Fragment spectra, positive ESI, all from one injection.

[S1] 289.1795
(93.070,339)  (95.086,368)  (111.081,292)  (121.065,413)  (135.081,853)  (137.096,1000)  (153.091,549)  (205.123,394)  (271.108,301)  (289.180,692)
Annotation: Ion formula C18H25O3+; adduct and structure open. (p = 1.00). Elutes at 456 s.
Assigned peaks: 289.180 precursor | 205.123 C13H17O2+ | 153.091 C9H13O2+ | 137.096 C9H13O+ | 135.081 C9H11O+ | 121.065 C8H9O+ | 111.081 C7H11O+ | 95.086 C7H11+ | 93.070 C7H9+

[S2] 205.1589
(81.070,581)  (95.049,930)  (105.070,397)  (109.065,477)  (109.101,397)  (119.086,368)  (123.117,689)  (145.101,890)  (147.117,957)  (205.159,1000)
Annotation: Ion formula C14H21O+; adduct and structure open. (p = 1.00). Elutes at 460 s.
Assigned peaks: 205.159 precursor | 147.117 C11H15+ | 145.101 C11H13+ | 123.117 C9H15+ | 119.086 C9H11+ | 109.101 C8H13+ | 109.065 C7H9O+ | 105.070 C8H9+ | 95.049 C6H7O+ | 81.070 C6H9+

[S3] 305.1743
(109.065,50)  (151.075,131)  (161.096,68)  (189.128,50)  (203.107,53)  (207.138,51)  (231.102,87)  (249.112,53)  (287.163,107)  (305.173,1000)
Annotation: Ion formula C18H25O4+; adduct and structure open. (p = 0.99). Elutes at 454 s.
Assigned peaks: 305.173 precursor | 249.112 C14H17O4+ | 231.102 C14H15O3+ | 207.138 C13H19O2+ | 203.107 C13H15O2+ | 189.128 C13H17O+ | 161.096 C11H13O+ | 151.075 C9H11O2+ | 109.065 C7H9O+

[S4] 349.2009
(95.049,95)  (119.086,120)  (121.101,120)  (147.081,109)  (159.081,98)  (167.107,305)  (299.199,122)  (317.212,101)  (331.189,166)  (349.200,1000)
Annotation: Ion formula C20H29O5+; adduct and structure open. (p = 1.00). Elutes at 459 s.
Assigned peaks: 349.200 precursor | 167.107 C10H15O2+ | 159.081 C11H11O+ | 147.081 C10H11O+ | 121.101 C9H13+ | 119.086 C9H11+ | 95.049 C6H7O+

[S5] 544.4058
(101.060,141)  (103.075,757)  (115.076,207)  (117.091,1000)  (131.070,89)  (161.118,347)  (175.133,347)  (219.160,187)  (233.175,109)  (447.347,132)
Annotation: C26H58NO10+; most likely C26H54O10 as [M+NH4]+. No structure assigned. (p = 0.99). Elutes at 464 s.
Assigned peaks: 233.175 C12H25O4+ | 219.160 C11H23O4+ | 175.133 C9H19O3+ | 161.118 C8H17O3+ | 131.070 C6H11O3+ | 117.091 C6H13O2+ | 115.076 C6H11O2+ | 103.075 C5H11O2+ | 101.060 C5H9O2+
Chance of each structure for C26H54O10 [M+NH4]+: CC(O)COC(C)COC(C)COC(C)COC(C)COC(C)COC(C)COC(C)COCCO (in silico), p=15% | CCOCC(O)COC(C)COC(C)COC(C)COC(C)COC(C)COC(C)COC(C)CO, p=5% | CC(CO)OCC(C)OCC(C)OCC(C)OCC(C)OCC(C)OCC(C)OCC(C)OCCO (in silico), p=5% | none of these, p=75%

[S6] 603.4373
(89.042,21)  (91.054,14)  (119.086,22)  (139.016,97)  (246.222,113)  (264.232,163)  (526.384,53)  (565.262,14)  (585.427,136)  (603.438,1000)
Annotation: Ion formula C35H59N2O6+; adduct and structure open. (p = 0.96). Elutes at 451 s.
Assigned peaks: 603.438 precursor | 585.427 C35H57N2O5+ | 264.232 C17H30NO+ | 246.222 C17H28N+ | 119.086 C9H11+ | 91.054 C7H7+

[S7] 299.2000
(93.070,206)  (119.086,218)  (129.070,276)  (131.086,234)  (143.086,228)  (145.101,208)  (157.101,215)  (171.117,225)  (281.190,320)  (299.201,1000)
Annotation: Ion formula C20H27O2+; adduct and structure open. (p = 1.00). Elutes at 466 s.
Assigned peaks: 299.201 precursor | 281.190 C20H25O+ | 171.117 C13H15+ | 157.101 C12H13+ | 145.101 C11H13+ | 143.086 C11H11+ | 131.086 C10H11+ | 129.070 C10H9+ | 119.086 C9H11+ | 93.070 C7H9+

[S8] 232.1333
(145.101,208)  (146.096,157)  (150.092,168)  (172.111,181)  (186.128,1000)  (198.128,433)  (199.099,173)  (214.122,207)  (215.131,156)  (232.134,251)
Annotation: C14H18NO2+; most likely C14H17NO2 as [M+H]+. No structure assigned. (p = 0.83). Elutes at 458 s.
Assigned peaks: 232.134 precursor | 215.131 C14H17NO+• | 214.122 C14H16NO+ | 199.099 C13H13NO+• | 186.128 C13H16N+ | 150.092 C9H12NO+ | 146.096 C10H12N+ | 145.101 C11H13+

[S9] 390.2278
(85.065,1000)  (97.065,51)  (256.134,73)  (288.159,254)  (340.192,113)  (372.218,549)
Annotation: Ion formula C22H32NO5+; adduct and structure open. (p = 1.00). Elutes at 452 s.
Assigned peaks: 372.218 C22H30NO4+ | 340.192 C21H26NO3+ | 288.159 C17H22NO3+ | 256.134 C16H18NO2+ | 97.065 C6H9O+ | 85.065 C5H9O+

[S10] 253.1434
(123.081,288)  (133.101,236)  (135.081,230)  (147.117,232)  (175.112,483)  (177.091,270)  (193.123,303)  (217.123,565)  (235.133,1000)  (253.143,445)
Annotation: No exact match. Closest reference: artemisinin, CC1CCC2C(C)C(=O)OC3OC4(C)CCC1C32OO4 ([M+H-H2O]+ 265.1434), shifted by -12.0000 (-C). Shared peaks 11, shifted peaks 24. Ion formula C14H21O4+. The scaffold is a hypothesis. Elutes at 458 s.
Assigned peaks: 253.143 precursor | 235.133 C14H19O3+ | 217.123 C14H17O2+ | 193.123 C12H17O2+ | 177.091 C11H13O2+ | 175.112 C12H15O+ | 147.117 C11H15+ | 135.081 C9H11O+ | 133.101 C10H13+ | 123.081 C8H11O+

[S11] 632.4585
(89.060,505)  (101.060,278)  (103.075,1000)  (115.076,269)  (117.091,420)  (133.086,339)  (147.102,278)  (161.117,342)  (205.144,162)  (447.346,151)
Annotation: C30H66NO12+; most likely C30H62O12 as [M+NH4]+. No structure assigned. Class: Organooxygen compounds. (p = 0.99). Elutes at 466 s.
Assigned peaks: 205.144 C10H21O4+ | 161.117 C8H17O3+ | 147.102 C7H15O3+ | 133.086 C6H13O3+ | 117.091 C6H13O2+ | 115.076 C6H11O2+ | 103.075 C5H11O2+ | 101.060 C5H9O2+ | 89.060 C4H9O2+

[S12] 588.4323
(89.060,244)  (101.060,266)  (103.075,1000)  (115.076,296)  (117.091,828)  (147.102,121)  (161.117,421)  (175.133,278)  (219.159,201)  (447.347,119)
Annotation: C28H62NO11+; most likely C28H58O11 as [M+NH4]+. No structure assigned. Class: Organooxygen compounds. (p = 0.95). Elutes at 461 s.
Assigned peaks: 219.159 C11H23O4+ | 175.133 C9H19O3+ | 161.117 C8H17O3+ | 147.102 C7H15O3+ | 117.091 C6H13O2+ | 115.076 C6H11O2+ | 103.075 C5H11O2+ | 101.060 C5H9O2+ | 89.060 C4H9O2+

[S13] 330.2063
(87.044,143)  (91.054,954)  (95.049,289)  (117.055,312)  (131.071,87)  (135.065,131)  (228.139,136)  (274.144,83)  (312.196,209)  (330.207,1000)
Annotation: Ion formula C20H28NO3+; adduct and structure open. (p = 0.99). Elutes at 458 s.
Assigned peaks: 330.207 precursor | 312.196 C20H26NO2+ | 274.144 C16H20NO3+ | 228.139 C15H18NO+ | 131.071 C6H11O3+ | 117.055 C5H9O3+ | 95.049 C6H7O+ | 91.054 C7H7+ | 87.044 C4H7O2+

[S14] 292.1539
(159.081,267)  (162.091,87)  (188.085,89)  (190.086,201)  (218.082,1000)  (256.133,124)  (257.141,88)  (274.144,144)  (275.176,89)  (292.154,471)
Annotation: Tentative composition C16H22NO4+. (p = 0.77). Elutes at 460 s.
Assigned peaks: 292.154 precursor | 274.144 C16H20NO3+ | 256.133 C16H18NO2+ | 218.082 C12H12NO3+ | 190.086 C11H12NO2+ | 162.091 C10H12NO+ | 159.081 C11H11O+

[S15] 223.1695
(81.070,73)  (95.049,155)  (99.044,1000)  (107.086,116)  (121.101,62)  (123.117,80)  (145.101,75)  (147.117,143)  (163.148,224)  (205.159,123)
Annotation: Ion formula C14H23O2+; adduct and structure open. (p = 1.00). Elutes at 460 s.
Assigned peaks: 205.159 C14H21O+ | 163.148 C12H19+ | 147.117 C11H15+ | 145.101 C11H13+ | 123.117 C9H15+ | 121.101 C9H13+ | 107.086 C8H11+ | 99.044 C5H7O2+ | 95.049 C6H7O+ | 81.070 C6H9+

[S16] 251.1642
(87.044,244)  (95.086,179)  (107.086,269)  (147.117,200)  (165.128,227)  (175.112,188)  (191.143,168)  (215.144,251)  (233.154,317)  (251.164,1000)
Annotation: Ion formula C15H23O3+; adduct and structure open. (p = 1.00). Elutes at 462 s.
Assigned peaks: 251.164 precursor | 233.154 C15H21O2+ | 215.144 C15H19O+ | 191.143 C13H19O+ | 175.112 C12H15O+ | 165.128 C11H17O+ | 147.117 C11H15+ | 107.086 C8H11+ | 95.086 C7H11+ | 87.044 C4H7O2+

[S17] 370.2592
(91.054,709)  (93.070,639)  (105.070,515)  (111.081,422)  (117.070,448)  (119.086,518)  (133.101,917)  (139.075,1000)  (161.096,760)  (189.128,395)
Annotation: Ion formula C20H36NO5+; adduct and structure open. (p = 1.00). Elutes at 468 s.
Assigned peaks: 189.128 C13H17O+ | 161.096 C11H13O+ | 139.075 C8H11O2+ | 133.101 C10H13+ | 119.086 C9H11+ | 117.070 C9H9+ | 111.081 C7H11O+ | 105.070 C8H9+ | 93.070 C7H9+ | 91.054 C7H7+

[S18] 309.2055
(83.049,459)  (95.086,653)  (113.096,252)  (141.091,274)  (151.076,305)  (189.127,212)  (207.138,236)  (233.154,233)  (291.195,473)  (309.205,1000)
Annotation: Ion formula C18H29O4+; adduct and structure open. (p = 0.98). Elutes at 449 s.
Assigned peaks: 309.205 precursor | 291.195 C18H27O3+ | 233.154 C15H21O2+ | 207.138 C13H19O2+ | 189.127 C13H17O+ | 151.076 C9H11O2+ | 141.091 C8H13O2+ | 113.096 C7H13O+ | 95.086 C7H11+ | 83.049 C5H7O+

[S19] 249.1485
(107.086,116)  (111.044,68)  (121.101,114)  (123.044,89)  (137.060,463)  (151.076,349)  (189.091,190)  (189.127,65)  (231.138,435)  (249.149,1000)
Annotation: C15H21O3+; most likely C15H20O3 as [M+H]+. No structure assigned. (p = 0.97). Elutes at 465 s.
Assigned peaks: 249.149 precursor | 231.138 C15H19O2+ | 189.127 C13H17O+ | 189.091 C12H13O2+ | 151.076 C9H11O2+ | 137.060 C8H9O2+ | 123.044 C7H7O2+ | 121.101 C9H13+ | 111.044 C6H7O2+ | 107.086 C8H11+

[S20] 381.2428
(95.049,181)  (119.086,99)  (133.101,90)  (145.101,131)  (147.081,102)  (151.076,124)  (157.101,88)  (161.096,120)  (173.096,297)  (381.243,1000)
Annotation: Ion formula C25H33O3+; adduct and structure open. (p = 0.96). Elutes at 458 s.
Assigned peaks: 381.243 precursor | 173.096 C12H13O+ | 161.096 C11H13O+ | 157.101 C12H13+ | 151.076 C9H11O2+ | 147.081 C10H11O+ | 145.101 C11H13+ | 133.101 C10H13+ | 119.086 C9H11+ | 95.049 C6H7O+

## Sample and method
Organism: Pseudo-nitzschia delicatissima
Mass spectrometer: Q-Exactive
Preparation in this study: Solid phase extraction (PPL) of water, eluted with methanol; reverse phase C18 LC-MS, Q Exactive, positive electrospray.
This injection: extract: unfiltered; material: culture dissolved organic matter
Study: Pseudonitzschia Metabolomes
